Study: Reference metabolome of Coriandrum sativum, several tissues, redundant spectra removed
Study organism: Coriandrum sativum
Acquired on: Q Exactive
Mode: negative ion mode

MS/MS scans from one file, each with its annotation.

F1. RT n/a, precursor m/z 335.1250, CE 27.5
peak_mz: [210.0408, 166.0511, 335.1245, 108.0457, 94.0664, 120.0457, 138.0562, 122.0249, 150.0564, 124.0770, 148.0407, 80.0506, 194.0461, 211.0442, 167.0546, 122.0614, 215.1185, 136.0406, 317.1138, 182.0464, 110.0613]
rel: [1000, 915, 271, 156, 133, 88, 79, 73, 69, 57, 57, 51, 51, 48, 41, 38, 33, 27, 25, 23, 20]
Composition C16H19N2O6-; not identified further.
Assigned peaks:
- m/z 80.0506 C5H6N-
- m/z 94.0664 C6H8N-
- m/z 108.0457 C6H6NO-
- m/z 120.0457 C7H6NO-
- m/z 122.0249 C6H4NO2-
- m/z 124.0770 C7H10NO-
- m/z 138.0562 C7H8NO2-
- m/z 148.0407 C8H6NO2-
- m/z 150.0564 C8H8NO2-
- m/z 166.0511 C8H8NO3-
- m/z 194.0461 C9H8NO4-
- m/z 210.0408 C9H8NO5-
- m/z 335.1245 C16H19N2O6- precursor

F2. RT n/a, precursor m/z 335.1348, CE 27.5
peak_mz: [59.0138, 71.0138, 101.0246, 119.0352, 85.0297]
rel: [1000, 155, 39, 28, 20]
Best ion formula, uncertain: C14H23O9-.
Assigned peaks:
- m/z 59.0138 C2H3O2-
- m/z 71.0138 C3H3O2-

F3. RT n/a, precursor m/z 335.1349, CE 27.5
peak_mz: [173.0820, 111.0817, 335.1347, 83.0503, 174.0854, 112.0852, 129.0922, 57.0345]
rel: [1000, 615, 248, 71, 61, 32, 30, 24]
Composition C14H23O9-; not identified further.
Assigned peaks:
- m/z 83.0503 C5H7O-
- m/z 111.0817 C7H11O-
- m/z 173.0820 C8H13O4-
- m/z 335.1347 C14H23O9- precursor

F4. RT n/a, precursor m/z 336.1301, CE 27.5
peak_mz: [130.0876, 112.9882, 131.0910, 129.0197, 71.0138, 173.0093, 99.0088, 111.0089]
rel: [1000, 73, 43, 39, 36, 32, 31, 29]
The ion is best explained as C13H22NO9-.
Assigned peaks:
- m/z 112.9882 C4HO4-
- m/z 130.0876 C6H12NO2-

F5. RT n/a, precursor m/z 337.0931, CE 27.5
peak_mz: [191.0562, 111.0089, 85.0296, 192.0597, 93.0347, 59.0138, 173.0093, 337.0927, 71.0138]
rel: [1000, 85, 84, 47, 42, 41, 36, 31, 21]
C16H18O8, [M-H]-: 1,3,4-trihydroxy-5-[(E)-3-(4-hydroxyphenyl)prop-2-enoyl]oxycyclohexane-1-carboxylic acid or an isomer (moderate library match). O=C(C=Cc1ccc(O)cc1)OC1CC(O)(C(=O)O)CC(O)C1O. (Organooxygen compounds).
Assigned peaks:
- m/z 93.0347 C6H5O-
- m/z 191.0562 C7H11O6-
- m/z 337.0927 C16H17O8- precursor

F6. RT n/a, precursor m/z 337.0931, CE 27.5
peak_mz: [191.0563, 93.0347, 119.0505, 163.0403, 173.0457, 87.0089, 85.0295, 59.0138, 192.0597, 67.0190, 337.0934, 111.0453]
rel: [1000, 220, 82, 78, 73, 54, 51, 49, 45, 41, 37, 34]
Level 3: C16H18O8 | [M-H]- | 1,3,4-trihydroxy-5-[(E)-3-(4-hydroxyphenyl)prop-2-enoyl]oxycyclohexane-1-carboxylic acid or isomer | O=C(C=Cc1ccc(O)cc1)OC1CC(O)(C(=O)O)CC(O)C1O.
Assigned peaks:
- m/z 93.0347 C6H5O-
- m/z 111.0453 C6H7O2-
- m/z 163.0403 C9H7O3-
- m/z 173.0457 C7H9O5-
- m/z 191.0563 C7H11O6-
- m/z 337.0934 C16H17O8- precursor

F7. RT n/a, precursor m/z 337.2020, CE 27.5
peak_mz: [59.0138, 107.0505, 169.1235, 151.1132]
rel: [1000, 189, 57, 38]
Best ion formula, uncertain: C19H29O5-.
Assigned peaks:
- m/z 59.0138 C2H3O2-
- m/z 107.0505 C7H7O-
- m/z 169.1235 C10H17O2-

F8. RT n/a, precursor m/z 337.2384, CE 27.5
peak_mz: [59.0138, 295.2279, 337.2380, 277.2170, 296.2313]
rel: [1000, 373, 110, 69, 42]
Likely formula C20H34O4 ([M-H]-, ion C20H33O4-).
Assigned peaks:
- m/z 59.0138 C2H3O2-
- m/z 277.2170 C18H29O2- (C2H4O2 lost)
- m/z 295.2279 C18H31O3- (C2H2O lost)
- m/z 337.2380 C20H33O4- precursor
Structure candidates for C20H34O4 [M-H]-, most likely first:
- 9-acetyloxyoctadeca-10,12-dienoic acid, CCCCCC=CC=CC(CCCCCCCC(=O)O)OC(C)=O 14%
- 13-acetyloxyoctadeca-9,11-dienoic acid, CCCCCC(C=CC=CCCCCCCCC(=O)O)OC(C)=O 12%
- 8-acetyloxyoctadeca-9,12-dienoic acid, CCCCCC=CCC=CC(CCCCCCC(=O)O)OC(C)=O 6%
- 6-acetyloxyoctadeca-9,12-dienoic acid, CCCCCC=CCC=CCCC(CCCCC(=O)O)OC(C)=O 4%
- something else 64%
